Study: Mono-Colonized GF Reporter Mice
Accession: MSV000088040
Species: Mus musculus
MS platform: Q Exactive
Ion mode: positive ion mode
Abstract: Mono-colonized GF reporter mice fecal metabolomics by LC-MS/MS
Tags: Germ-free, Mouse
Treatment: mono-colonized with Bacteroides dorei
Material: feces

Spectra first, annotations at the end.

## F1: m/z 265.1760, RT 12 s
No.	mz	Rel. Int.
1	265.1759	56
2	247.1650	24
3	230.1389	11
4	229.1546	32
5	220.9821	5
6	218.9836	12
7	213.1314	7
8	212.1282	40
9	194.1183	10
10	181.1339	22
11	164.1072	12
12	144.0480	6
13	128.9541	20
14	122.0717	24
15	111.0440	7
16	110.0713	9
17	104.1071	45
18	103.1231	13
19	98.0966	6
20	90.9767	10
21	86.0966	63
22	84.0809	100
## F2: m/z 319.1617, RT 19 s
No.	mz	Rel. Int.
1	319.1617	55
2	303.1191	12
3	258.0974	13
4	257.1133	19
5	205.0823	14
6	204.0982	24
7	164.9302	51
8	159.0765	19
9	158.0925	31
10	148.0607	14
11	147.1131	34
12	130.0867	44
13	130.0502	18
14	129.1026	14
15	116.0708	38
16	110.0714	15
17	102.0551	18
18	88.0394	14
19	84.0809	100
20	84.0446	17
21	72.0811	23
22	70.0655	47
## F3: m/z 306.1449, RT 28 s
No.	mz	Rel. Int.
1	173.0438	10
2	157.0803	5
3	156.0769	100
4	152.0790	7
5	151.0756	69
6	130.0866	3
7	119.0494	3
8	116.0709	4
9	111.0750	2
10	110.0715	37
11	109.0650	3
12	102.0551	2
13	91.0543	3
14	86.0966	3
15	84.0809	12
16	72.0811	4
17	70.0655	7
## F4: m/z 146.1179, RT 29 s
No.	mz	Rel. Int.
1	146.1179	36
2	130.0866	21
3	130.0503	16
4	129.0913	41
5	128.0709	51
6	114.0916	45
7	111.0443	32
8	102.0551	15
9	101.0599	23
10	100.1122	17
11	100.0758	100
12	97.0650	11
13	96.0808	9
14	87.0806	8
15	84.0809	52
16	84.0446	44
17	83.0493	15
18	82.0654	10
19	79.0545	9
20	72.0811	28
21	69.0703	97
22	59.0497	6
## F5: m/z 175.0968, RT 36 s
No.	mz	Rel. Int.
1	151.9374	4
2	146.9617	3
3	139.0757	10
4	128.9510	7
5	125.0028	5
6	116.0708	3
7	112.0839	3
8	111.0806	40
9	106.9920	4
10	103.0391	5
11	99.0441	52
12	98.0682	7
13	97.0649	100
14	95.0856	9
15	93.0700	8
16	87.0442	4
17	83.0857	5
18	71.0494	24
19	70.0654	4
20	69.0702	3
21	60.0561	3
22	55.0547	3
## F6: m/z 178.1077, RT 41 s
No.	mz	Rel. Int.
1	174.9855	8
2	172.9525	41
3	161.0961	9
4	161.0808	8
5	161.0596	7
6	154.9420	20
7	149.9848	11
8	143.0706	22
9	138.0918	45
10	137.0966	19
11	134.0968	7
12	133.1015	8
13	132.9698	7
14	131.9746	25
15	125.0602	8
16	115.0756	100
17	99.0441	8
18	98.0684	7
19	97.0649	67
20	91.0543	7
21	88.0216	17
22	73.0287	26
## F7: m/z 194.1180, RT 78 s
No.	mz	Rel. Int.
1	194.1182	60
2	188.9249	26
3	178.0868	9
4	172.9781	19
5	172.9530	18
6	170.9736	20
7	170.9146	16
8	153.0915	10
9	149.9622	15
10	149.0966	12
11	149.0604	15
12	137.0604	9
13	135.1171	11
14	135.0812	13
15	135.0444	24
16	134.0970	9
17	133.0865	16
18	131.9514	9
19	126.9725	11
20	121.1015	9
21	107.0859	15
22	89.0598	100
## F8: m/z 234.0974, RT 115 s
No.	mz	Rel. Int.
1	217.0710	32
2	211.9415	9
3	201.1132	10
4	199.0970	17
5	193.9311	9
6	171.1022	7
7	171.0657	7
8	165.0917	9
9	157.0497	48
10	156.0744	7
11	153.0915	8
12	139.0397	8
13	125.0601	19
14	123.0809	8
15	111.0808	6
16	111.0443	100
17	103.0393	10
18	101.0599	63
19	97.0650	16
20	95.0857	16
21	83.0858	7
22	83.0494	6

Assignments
F1 (265.1760): C11H25N2O5+; most likely C11H24N2O5 as [M+H]+. No structure assigned.
Ranked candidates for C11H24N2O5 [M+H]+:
NCCCCCNCC(=O)C(O)C(O)C(O)CO (in silico) (0.13)
NCCCCCNC(C=O)C(O)C(O)C(O)CO (in silico) (0.03)
none of these (0.84)
Peak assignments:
84.0809 C5H10N+
86.0966 C5H12N+
98.0966 C6H12N+
103.1231 C5H15N2+
104.1071 C5H14NO+
111.0440 C6H7O2+
164.1072 C10H14NO+
181.1339 C10H17N2O+ (loss of CH8O4)
194.1183 C11H16NO2+ (loss of H9NO3)
212.1282 C11H18NO3+ (loss of 2 H2O + NH3)
229.1546 C11H21N2O3+ (loss of 2 H2O)
230.1389 C11H20NO4+ (loss of H2O + NH3)
247.1650 C11H23N2O4+ (loss of H2O)
265.1759 C11H25N2O5+ (precursor)
F2 (319.1617): C12H23N4O6+; most likely C12H22N4O6 as [M+H]+. No structure assigned.
Peak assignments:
70.0655 C4H8N+
72.0811 C4H10N+
84.0446 C4H6NO+
84.0809 C5H10N+
88.0394 C3H6NO2+
102.0551 C4H8NO2+
110.0714 C5H8N3+
116.0708 C5H10NO2+
129.1026 C6H13N2O+
130.0502 C5H8NO3+
130.0867 C6H12NO2+
147.1131 C6H15N2O2+
148.0607 C5H10NO4+
158.0925 C6H12N3O2+
159.0765 C6H11N2O3+
204.0982 C7H14N3O4+
205.0823 C7H13N2O5+
257.1133 C11H17N2O5+ (loss of CH6N2O)
258.0974 C11H16NO6+ (loss of CH7N3)
319.1617 C12H23N4O6+ (precursor)
F3 (306.1449): C15H20N3O4+; most likely C15H19N3O4 as [M+H]+. No structure assigned.
Ranked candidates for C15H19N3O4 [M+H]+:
COc1cc(C(C)NC(Cc2cnc[nH]2)C(=O)O)ccc1O (in silico) (0.16)
none of these (0.84)
Peak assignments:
70.0655 C4H8N+
84.0809 C5H10N+
110.0715 C5H8N3+
116.0709 C5H10NO2+
151.0756 C9H11O2+
156.0769 C6H10N3O2+
F4 (146.1179): Composition C7H16NO2+; not identified further.
Peak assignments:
59.0497 C3H7O+ (loss of C4H9NO)
69.0703 C5H9+ (loss of C2H7NO2)
72.0811 C4H10N+ (loss of C3H6O2)
79.0545 C6H7+ (loss of CH9NO2)
82.0654 C5H8N+ (loss of C2H8O2)
83.0493 C5H7O+ (loss of C2H9NO)
84.0446 C4H6NO+ (loss of C3H10O)
84.0809 C5H10N+ (loss of C2H6O2)
87.0806 C5H11O+ (loss of C2H5NO)
96.0808 C6H10N+ (loss of CH6O2)
97.0650 C6H9O+ (loss of CH7NO)
100.0758 C5H10NO+ (loss of C2H6O)
100.1122 C6H14N+ (loss of CH2O2)
101.0599 C5H9O2+ (loss of C2H7N)
102.0551 C4H8NO2+ (loss of C3H8)
114.0916 C6H12NO+ (loss of CH4O)
129.0913 C7H13O2+ (loss of NH3)
130.0866 C6H12NO2+ (loss of CH4)
146.1179 C7H16NO2+ (precursor)
F5 (175.0968): Composition C8H15O4+; not identified further.
Peak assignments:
71.0494 C4H7O+
83.0857 C6H11+ (loss of C2H4O4)
93.0700 C7H9+ (loss of CH6O4)
95.0856 C7H11+ (loss of CH4O4)
97.0649 C6H9O+ (loss of C2H6O3)
99.0441 C5H7O2+ (loss of C3H8O2)
103.0391 C4H7O3+ (loss of C4H8O)
111.0806 C7H11O+ (loss of CH2O2 + H2O)
139.0757 C8H11O2+ (loss of 2 H2O)
F6 (178.1077): Composition C7H16NO4+; not identified further.
Peak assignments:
73.0287 C3H5O2+
97.0649 C6H9O+ (loss of CH7NO3)
99.0441 C5H7O2+ (loss of C2H9NO2)
115.0756 C6H11O2+ (loss of CH5NO2)
125.0602 C7H9O2+ (loss of 2 H2O + NH3)
143.0706 C7H11O3+ (loss of H2O + NH3)
161.0808 C7H13O4+ (loss of NH3)
F7 (194.1180): Composition C11H16NO2+; not identified further.
Peak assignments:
107.0859 C8H11+ (loss of C3H5NO2)
134.0970 C9H12N+ (loss of C2H4O2)
135.0444 C8H7O2+ (loss of C3H9N)
135.0812 C9H11O+ (loss of C2H5NO)
135.1171 C10H15+ (loss of CHNO2)
137.0604 C8H9O2+ (loss of C3H7N)
149.0604 C9H9O2+ (loss of C2H7N)
149.0966 C10H13O+ (loss of CH3NO)
153.0915 C9H13O2+ (loss of C2H3N)
178.0868 C10H12NO2+ (loss of CH4)
194.1182 C11H16NO2+ (precursor)
F8 (234.0974): C9H16NO6+; most likely C9H12O6 as [M+NH4]+. No structure assigned.
Peak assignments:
83.0494 C5H7O+
83.0858 C6H11+
95.0857 C7H11+
97.0650 C6H9O+
101.0599 C5H9O2+
103.0393 C4H7O3+
111.0443 C6H7O2+
111.0808 C7H11O+
125.0601 C7H9O2+
139.0397 C7H7O3+ (loss of C2H9NO3)
157.0497 C7H9O4+ (loss of C2H7NO2)
171.0657 C8H11O4+ (loss of CH5NO2)
217.0710 C9H13O6+ (loss of NH3)
